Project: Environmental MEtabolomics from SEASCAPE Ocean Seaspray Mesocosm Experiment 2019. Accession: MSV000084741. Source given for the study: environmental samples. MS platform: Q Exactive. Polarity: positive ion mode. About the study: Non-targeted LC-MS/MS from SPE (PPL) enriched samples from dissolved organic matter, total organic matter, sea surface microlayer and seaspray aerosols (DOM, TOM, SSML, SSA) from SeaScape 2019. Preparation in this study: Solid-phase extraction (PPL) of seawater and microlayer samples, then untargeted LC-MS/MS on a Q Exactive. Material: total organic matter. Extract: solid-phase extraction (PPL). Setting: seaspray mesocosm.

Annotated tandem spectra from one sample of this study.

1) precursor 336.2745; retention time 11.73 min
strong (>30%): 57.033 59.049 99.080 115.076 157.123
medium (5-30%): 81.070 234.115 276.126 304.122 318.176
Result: Ion C17H38NO5+, likely [M+NH4]+ of C17H34O5; structure open. Likely class: Organooxygen compounds.
Peak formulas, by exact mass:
  m/z 57.033 C3H5O+
  m/z 59.049 C3H7O+
  m/z 81.070 C6H9+
  m/z 99.080 C6H11O+
  m/z 115.076 C6H11O2+
  m/z 157.123 C9H17O2+
Structure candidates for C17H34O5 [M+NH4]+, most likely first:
  C=CCOCC(C)OCC(C)OCC(C)OCC(C)OCC (in silico): 9%
  C=CCOC(C)COC(C)COC(C)COC(C)COCC (in silico): 8%
  other: 83%

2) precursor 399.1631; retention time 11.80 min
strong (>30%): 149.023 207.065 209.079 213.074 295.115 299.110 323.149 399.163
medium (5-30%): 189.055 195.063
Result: Ion C17H28NaO9+, likely [M+Na]+ of C17H28O9; structure open. Likely class: Carboxylic acids and derivatives.
Peak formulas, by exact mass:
  m/z 149.023 C8H5O3+
  m/z 189.055 C11H9O3+
  m/z 195.063 C8H12NaO4+
  m/z 207.065 C11H11O4+
  m/z 209.079 C9H14NaO4+
  m/z 213.074 C8H14NaO5+
  m/z 295.115 C13H20NaO6+
  m/z 299.110 C12H20NaO7+
  m/z 323.149 C17H23O6+ (H5NaO3 lost)
  m/z 399.163 precursor
Structure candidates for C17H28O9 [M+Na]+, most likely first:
  COC(=O)CC(C)OC(=O)CC(C)OC(=O)CC(C)OC(=O)CC(C)O (in silico): 20%
  other: 80%

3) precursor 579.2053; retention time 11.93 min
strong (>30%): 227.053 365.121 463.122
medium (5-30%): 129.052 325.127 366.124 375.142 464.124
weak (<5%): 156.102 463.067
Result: Ion C26H36NaO13+, likely [M+Na]+ of C26H36O13; structure open.
Peak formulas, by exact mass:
  m/z 129.052 C4H10NaO3+
  m/z 227.053 C8H12NaO6+
  m/z 325.127 C14H22NaO7+
  m/z 365.121 C16H22NaO8+
  m/z 375.142 C18H24NaO7+
  m/z 463.122 C20H24NaO11+

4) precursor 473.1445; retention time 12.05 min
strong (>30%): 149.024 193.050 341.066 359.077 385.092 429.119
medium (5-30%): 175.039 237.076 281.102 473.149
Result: Composition C24H25O10+; not identified further. Likely class: Carboxylic acids and derivatives.
Peak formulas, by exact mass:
  m/z 149.024 C8H5O3+
  m/z 175.039 C10H7O3+
  m/z 193.050 C10H9O4+
  m/z 237.076 C12H13O5+
  m/z 281.102 C14H17O6+
  m/z 341.066 C18H13O7+
  m/z 359.077 C18H15O8+
  m/z 385.092 C20H17O8+ (C4H8O2 lost)
  m/z 429.119 C22H21O9+ (C2H4O lost)
  m/z 473.149 precursor

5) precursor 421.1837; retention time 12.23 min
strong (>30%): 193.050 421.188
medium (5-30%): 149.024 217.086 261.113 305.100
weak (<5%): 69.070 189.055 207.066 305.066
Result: No confident match or formula.

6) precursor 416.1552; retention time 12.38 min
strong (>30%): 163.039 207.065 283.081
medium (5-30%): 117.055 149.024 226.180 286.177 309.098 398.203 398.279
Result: Ion C18H26NO10+, likely [M+NH4]+ of C18H22O10; structure open.
Peak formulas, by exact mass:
  m/z 117.055 C5H9O3+
  m/z 149.024 C8H5O3+
  m/z 163.039 C9H7O3+
  m/z 207.065 C11H11O4+
  m/z 283.081 C13H15O7+
  m/z 309.098 C15H17O7+

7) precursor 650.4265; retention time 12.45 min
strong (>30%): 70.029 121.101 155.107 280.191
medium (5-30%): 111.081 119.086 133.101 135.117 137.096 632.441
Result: Composition C36H60NO9+; not identified further.
Peak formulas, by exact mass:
  m/z 70.029 C3H4NO+
  m/z 111.081 C7H11O+
  m/z 119.086 C9H11+
  m/z 121.101 C9H13+
  m/z 133.101 C10H13+
  m/z 135.117 C10H15+
  m/z 137.096 C9H13O+
  m/z 155.107 C9H15O2+
  m/z 280.191 C16H26NO3+

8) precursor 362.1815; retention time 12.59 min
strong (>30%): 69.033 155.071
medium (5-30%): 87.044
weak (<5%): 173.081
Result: Ion C16H28NO8+, likely [M+NH4]+ of C16H24O8; structure open.
Peak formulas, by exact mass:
  m/z 69.033 C4H5O+
  m/z 87.044 C4H7O2+
  m/z 155.071 C8H11O3+
  m/z 173.081 C8H13O4+
Structure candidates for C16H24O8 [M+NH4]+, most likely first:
  CC1CC(=O)OC(C)CC(=O)OC(C)CC(=O)OC(C)CC(=O)O1: 48%
  CC=CC(=O)OC(C)CC(=O)OC(C)CC(=O)OC(C)CC(=O)O (in silico): 3%
  other: 49%

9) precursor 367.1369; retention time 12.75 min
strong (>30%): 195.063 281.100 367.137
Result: Composition C16H24NaO8+; not identified further.
Peak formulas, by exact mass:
  m/z 195.063 C8H12NaO4+
  m/z 281.100 C12H18NaO6+ (C4H6O2 lost)
  m/z 367.137 precursor

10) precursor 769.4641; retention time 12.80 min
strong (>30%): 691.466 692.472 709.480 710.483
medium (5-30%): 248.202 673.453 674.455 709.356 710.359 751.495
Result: Unknown.

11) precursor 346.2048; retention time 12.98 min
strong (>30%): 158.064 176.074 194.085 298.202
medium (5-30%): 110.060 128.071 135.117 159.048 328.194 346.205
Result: Tentative composition C17H32NO4S+.
Peak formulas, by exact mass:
  m/z 110.060 C6H8NO+
  m/z 128.071 C6H10NO2+
  m/z 135.117 C10H15+
  m/z 158.064 C7H12NOS+
  m/z 159.048 C7H11O2S+
  m/z 176.074 C7H14NO2S+
  m/z 194.085 C7H16NO3S+
  m/z 298.202 C16H28NO4+ (CH4S lost)
  m/z 328.194 C17H30NO3S+ (H2O lost)
  m/z 346.205 precursor

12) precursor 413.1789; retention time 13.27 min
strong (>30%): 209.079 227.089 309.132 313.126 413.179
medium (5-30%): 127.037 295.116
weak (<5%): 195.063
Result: Ion C18H30NaO9+, likely [M+Na]+ of C18H30O9; structure open.
Peak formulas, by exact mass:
  m/z 127.037 C4H8NaO3+
  m/z 209.079 C9H14NaO4+
  m/z 227.089 C9H16NaO5+
  m/z 295.116 C13H20NaO6+
  m/z 309.132 C14H22NaO6+
  m/z 313.126 C13H22NaO7+
  m/z 413.179 precursor
Structure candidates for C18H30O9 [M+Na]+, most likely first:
  CCOC(=O)CC(C)OC(=O)CC(C)OC(=O)CC(C)OC(=O)CC(C)O (in silico): 19%
  other: 81%

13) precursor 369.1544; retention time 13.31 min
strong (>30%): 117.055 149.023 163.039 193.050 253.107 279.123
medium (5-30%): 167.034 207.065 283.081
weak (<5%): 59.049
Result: Ion C18H25O8+, likely [M+H]+ of C18H24O8; structure open. Likely class: Benzene and substituted derivatives.
Peak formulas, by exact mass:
  m/z 59.049 C3H7O+
  m/z 117.055 C5H9O3+
  m/z 149.023 C8H5O3+
  m/z 163.039 C9H7O3+
  m/z 167.034 C8H7O4+
  m/z 193.050 C10H9O4+
  m/z 207.065 C11H11O4+
  m/z 253.107 C13H17O5+
  m/z 279.123 C15H19O5+ (C3H6O3 lost)
  m/z 283.081 C13H15O7+ (C5H10O lost)

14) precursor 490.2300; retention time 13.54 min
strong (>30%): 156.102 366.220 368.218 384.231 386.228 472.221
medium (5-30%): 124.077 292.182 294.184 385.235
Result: No annotation.

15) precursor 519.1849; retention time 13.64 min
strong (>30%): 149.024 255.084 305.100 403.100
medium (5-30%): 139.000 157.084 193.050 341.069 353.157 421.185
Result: Ion C24H32NaO11+, likely [M+Na]+ of C24H32O11; structure open. Likely class: Carboxylic acids and derivatives.
Peak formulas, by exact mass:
  m/z 139.000 C4H4NaO4+
  m/z 149.024 C8H5O3+
  m/z 157.084 C6H14NaO3+
  m/z 193.050 C10H9O4+
  m/z 255.084 C10H16NaO6+
  m/z 305.100 C14H18NaO6+
  m/z 353.157 C16H26NaO7+
  m/z 403.100 C18H20NaO9+
  m/z 421.185 C22H29O8+ (C2H3NaO3 lost)

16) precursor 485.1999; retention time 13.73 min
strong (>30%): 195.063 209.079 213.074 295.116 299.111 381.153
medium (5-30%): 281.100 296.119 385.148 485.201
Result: Ion C21H34NaO11+, likely [M+Na]+ of C21H34O11; structure open. Likely class: Carboxylic acids and derivatives.
Peak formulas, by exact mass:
  m/z 195.063 C8H12NaO4+
  m/z 209.079 C9H14NaO4+
  m/z 213.074 C8H14NaO5+
  m/z 281.100 C12H18NaO6+
  m/z 295.116 C13H20NaO6+
  m/z 299.111 C12H20NaO7+
  m/z 381.153 C17H26NaO8+
  m/z 385.148 C16H26NaO9+
  m/z 485.201 precursor
Structure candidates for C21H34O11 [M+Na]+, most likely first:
  COC(=O)CC(C)OC(=O)CC(C)OC(=O)CC(C)OC(=O)CC(C)OC(=O)CC(C)O (in silico): 23%
  other: 77%

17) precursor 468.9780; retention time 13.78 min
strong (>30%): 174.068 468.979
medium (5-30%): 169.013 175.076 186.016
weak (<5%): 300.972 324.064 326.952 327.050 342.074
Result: No annotation.

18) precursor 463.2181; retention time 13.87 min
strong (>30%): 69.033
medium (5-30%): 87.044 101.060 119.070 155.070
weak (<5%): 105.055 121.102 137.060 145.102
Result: Composition C21H35O11+; not identified further. Likely class: Carboxylic acids and derivatives.
Peak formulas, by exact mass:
  m/z 69.033 C4H5O+
  m/z 87.044 C4H7O2+
  m/z 101.060 C5H9O2+
  m/z 105.055 C4H9O3+
  m/z 119.070 C5H11O3+
  m/z 121.102 C9H13+
  m/z 137.060 C8H9O2+
  m/z 145.102 C11H13+
  m/z 155.070 C8H11O3+

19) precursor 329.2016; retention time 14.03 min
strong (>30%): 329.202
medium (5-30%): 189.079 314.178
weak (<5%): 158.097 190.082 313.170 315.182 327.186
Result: Tentative composition C23H25N2+.
Peak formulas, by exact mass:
  m/z 158.097 C11H12N+
  m/z 313.170 C22H21N2+ (CH4 lost)
  m/z 314.178 C22H22N2+•
  m/z 329.202 precursor

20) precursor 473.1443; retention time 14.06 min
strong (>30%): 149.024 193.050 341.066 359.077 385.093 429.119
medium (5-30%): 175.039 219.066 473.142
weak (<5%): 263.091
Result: Composition C24H25O10+; not identified further. Likely class: Carboxylic acids and derivatives.
Peak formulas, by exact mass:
  m/z 149.024 C8H5O3+
  m/z 175.039 C10H7O3+
  m/z 193.050 C10H9O4+
  m/z 219.066 C12H11O4+
  m/z 263.091 C14H15O5+
  m/z 341.066 C18H13O7+
  m/z 359.077 C18H15O8+
  m/z 385.093 C20H17O8+ (C4H8O2 lost)
  m/z 429.119 C22H21O9+ (C2H4O lost)
  m/z 473.142 precursor

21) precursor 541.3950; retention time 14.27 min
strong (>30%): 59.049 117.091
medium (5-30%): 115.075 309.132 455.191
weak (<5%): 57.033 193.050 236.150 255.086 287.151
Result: Ion C27H57O10+, likely [M+H]+ of C27H56O10; structure open. Likely class: Organooxygen compounds.
Peak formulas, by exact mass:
  m/z 57.033 C3H5O+
  m/z 59.049 C3H7O+
  m/z 115.075 C6H11O2+
  m/z 117.091 C6H13O2+
  m/z 193.050 C10H9O4+
Structure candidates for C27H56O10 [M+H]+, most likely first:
  PPG (9), CC(O)COC(C)COC(C)COC(C)COC(C)COC(C)COC(C)COC(C)COC(C)CO: 29%
  other: 71%

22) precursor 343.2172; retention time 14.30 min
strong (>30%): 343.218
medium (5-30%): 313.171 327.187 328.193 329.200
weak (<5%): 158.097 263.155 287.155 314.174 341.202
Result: Composition C24H27N2+; not identified further.
Peak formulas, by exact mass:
  m/z 158.097 C11H12N+
  m/z 263.155 C18H19N2+ (C6H8 lost)
  m/z 313.171 C22H21N2+ (C2H6 lost)
  m/z 327.187 C23H23N2+ (CH4 lost)
  m/z 328.193 C23H24N2+•
  m/z 343.218 precursor
Structure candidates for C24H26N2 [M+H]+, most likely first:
  CC1=CC(C)(C)Nc2ccc(Cc3ccc4nc(C)cc(C)c4c3)cc21: 36%
  other: 64%

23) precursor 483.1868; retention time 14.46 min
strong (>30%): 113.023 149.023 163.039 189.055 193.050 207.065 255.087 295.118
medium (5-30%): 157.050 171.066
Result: Tentative composition C23H31O11+.
Peak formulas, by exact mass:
  m/z 113.023 C5H5O3+
  m/z 149.023 C8H5O3+
  m/z 157.050 C7H9O4+
  m/z 163.039 C9H7O3+
  m/z 171.066 C8H11O4+
  m/z 189.055 C11H9O3+
  m/z 193.050 C10H9O4+
  m/z 207.065 C11H11O4+
  m/z 255.087 C12H15O6+
  m/z 295.118 C15H19O6+

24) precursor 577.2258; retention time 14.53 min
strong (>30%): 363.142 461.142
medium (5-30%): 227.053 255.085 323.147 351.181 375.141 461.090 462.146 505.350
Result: Ion C27H38NaO12+, likely [M+Na]+ of C27H38O12; structure open.
Peak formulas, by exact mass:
  m/z 227.053 C8H12NaO6+
  m/z 255.085 C10H16NaO6+
  m/z 323.147 C15H24NaO6+
  m/z 351.181 C19H27O6+
  m/z 363.142 C17H24NaO7+
  m/z 375.141 C18H24NaO7+
  m/z 461.142 C21H26NaO10+

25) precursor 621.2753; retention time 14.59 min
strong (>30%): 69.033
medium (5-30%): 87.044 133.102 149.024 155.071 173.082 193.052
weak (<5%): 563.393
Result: Ion C28H45O15+, likely [M+H]+ of C28H44O15; structure open. Likely class: Carboxylic acids and derivatives.
Peak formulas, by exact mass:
  m/z 69.033 C4H5O+
  m/z 87.044 C4H7O2+
  m/z 133.102 C10H13+
  m/z 149.024 C8H5O3+
  m/z 155.071 C8H11O3+
  m/z 173.082 C8H13O4+
Structure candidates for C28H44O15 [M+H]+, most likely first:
  CC(O)CC(=O)OC(C)CC(=O)OC(C)CC(=O)OC(C)CC(=O)OC(C)CC(=O)OC(C)CC(=O)OC(C)CC(=O)O: 58%
  other: 42%

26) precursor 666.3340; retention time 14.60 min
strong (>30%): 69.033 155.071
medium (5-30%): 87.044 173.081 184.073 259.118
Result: Ion C30H52NO15+, likely [M+NH4]+ of C30H48O15; structure open. Likely class: Carboxylic acids and derivatives.
Peak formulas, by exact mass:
  m/z 69.033 C4H5O+
  m/z 87.044 C4H7O2+
  m/z 155.071 C8H11O3+
  m/z 173.081 C8H13O4+
  m/z 259.118 C12H19O6+
Structure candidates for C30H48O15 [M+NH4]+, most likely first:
  CCOC(=O)CC(C)OC(=O)CC(C)OC(=O)CC(C)OC(=O)CC(C)OC(=O)CC(C)OC(=O)CC(C)OC(=O)CC(C)O (in silico): 17%
  other: 83%

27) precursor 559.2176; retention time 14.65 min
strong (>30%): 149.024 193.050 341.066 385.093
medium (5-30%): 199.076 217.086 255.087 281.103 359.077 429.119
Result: Not annotated.

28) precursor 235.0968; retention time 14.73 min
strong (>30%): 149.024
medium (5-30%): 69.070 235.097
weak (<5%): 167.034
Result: Composition C13H15O4+; not identified further.
Peak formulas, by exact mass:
  m/z 69.070 C5H9+
  m/z 149.024 C8H5O3+ (C5H10O lost)
  m/z 167.034 C8H7O4+ (C5H8 lost)
  m/z 235.097 precursor

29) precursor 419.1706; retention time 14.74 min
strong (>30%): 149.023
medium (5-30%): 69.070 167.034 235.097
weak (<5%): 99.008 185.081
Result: Tentative composition C22H27O8+.
Peak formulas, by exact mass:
  m/z 69.070 C5H9+
  m/z 149.023 C8H5O3+
  m/z 167.034 C8H7O4+
  m/z 235.097 C13H15O4+

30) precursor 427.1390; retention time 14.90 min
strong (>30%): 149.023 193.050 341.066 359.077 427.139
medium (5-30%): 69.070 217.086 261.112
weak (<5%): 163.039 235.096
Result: Ion C23H23O8+, likely [M+H]+ of C23H22O8; structure open.
Peak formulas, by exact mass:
  m/z 69.070 C5H9+
  m/z 149.023 C8H5O3+
  m/z 163.039 C9H7O3+
  m/z 193.050 C10H9O4+
  m/z 217.086 C13H13O3+
  m/z 235.096 C13H15O4+
  m/z 261.112 C15H17O4+
  m/z 341.066 C18H13O7+ (C5H10O lost)
  m/z 359.077 C18H15O8+ (C5H8 lost)
  m/z 427.139 precursor

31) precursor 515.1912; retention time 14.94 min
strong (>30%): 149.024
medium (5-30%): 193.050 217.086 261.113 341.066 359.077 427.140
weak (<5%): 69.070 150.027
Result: Tentative composition C27H31O10+.
Peak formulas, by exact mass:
  m/z 149.024 C8H5O3+
  m/z 193.050 C10H9O4+
  m/z 217.086 C13H13O3+
  m/z 261.113 C15H17O4+
  m/z 341.066 C18H13O7+
  m/z 359.077 C18H15O8+
  m/z 427.140 C23H23O8+ (C4H8O2 lost)

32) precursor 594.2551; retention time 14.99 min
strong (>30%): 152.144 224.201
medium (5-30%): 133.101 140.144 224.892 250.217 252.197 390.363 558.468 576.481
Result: Composition C29H40NO12+; not identified further. This ion alone may not settle the call.
Peak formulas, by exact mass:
  m/z 133.101 C10H13+
  m/z 152.144 C10H18N+
  m/z 224.201 C14H26NO+
  m/z 250.217 C16H28NO+
  m/z 252.197 C15H26NO2+

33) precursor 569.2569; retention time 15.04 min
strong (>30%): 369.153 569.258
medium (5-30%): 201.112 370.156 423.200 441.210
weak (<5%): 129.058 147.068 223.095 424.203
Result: Ion C26H42NaO12+, likely [M+Na]+ of C26H42O12; structure open. Likely class: Carboxylic acids and derivatives.
Peak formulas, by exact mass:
  m/z 201.112 C10H17O4+
  m/z 223.095 C10H16NaO4+
  m/z 369.153 C16H26NaO8+
  m/z 423.200 C20H32NaO8+
  m/z 441.210 C20H34NaO9+
  m/z 569.258 precursor

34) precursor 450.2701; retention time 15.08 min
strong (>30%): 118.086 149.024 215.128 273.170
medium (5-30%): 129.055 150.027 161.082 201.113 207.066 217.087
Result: Composition C21H40NO9+; not identified further. This ion alone may not settle the call.
Peak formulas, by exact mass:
  m/z 129.055 C6H9O3+
  m/z 149.024 C8H5O3+
  m/z 161.082 C7H13O4+
  m/z 201.113 C10H17O4+
  m/z 207.066 C11H11O4+
  m/z 215.128 C11H19O4+
  m/z 217.087 C13H13O3+
  m/z 273.170 C14H25O5+

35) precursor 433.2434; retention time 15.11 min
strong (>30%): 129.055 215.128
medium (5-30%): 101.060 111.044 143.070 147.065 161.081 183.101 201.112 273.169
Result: Composition C21H37O9+; not identified further.
Peak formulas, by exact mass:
  m/z 101.060 C5H9O2+
  m/z 111.044 C6H7O2+
  m/z 129.055 C6H9O3+
  m/z 143.070 C7H11O3+
  m/z 147.065 C6H11O4+
  m/z 161.081 C7H13O4+
  m/z 183.101 C10H15O3+
  m/z 201.112 C10H17O4+
  m/z 215.128 C11H19O4+
  m/z 273.169 C14H25O5+

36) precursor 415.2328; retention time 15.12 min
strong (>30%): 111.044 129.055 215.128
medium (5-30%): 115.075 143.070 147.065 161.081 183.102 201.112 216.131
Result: Composition C21H35O8+; not identified further.
Peak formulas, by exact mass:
  m/z 111.044 C6H7O2+
  m/z 115.075 C6H11O2+
  m/z 129.055 C6H9O3+
  m/z 143.070 C7H11O3+
  m/z 147.065 C6H11O4+
  m/z 161.081 C7H13O4+
  m/z 183.102 C10H15O3+
  m/z 201.112 C10H17O4+
  m/z 215.128 C11H19O4+

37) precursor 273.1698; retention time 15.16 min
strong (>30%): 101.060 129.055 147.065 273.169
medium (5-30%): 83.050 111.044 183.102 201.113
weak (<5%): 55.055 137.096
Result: Composition C14H25O5+; not identified further. Possibly an in-source product of 35.
Peak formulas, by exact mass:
  m/z 55.055 C4H7+
  m/z 101.060 C5H9O2+
  m/z 111.044 C6H7O2+
  m/z 129.055 C6H9O3+
  m/z 137.096 C9H13O+
  m/z 147.065 C6H11O4+
  m/z 183.102 C10H15O3+ (C4H10O2 lost)
  m/z 201.113 C10H17O4+ (C4H8O lost)
  m/z 273.169 precursor

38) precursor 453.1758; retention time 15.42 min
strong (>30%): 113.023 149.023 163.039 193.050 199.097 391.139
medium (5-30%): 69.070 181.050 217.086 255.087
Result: Ion C22H29O10+, likely [M+H]+ of C22H28O10; structure open.
Peak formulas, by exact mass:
  m/z 69.070 C5H9+
  m/z 113.023 C5H5O3+
  m/z 149.023 C8H5O3+
  m/z 163.039 C9H7O3+
  m/z 181.050 C9H9O4+
  m/z 193.050 C10H9O4+
  m/z 199.097 C10H15O4+
  m/z 217.086 C13H13O3+
  m/z 255.087 C12H15O6+
  m/z 391.139 C20H23O8+ (C2H6O2 lost)
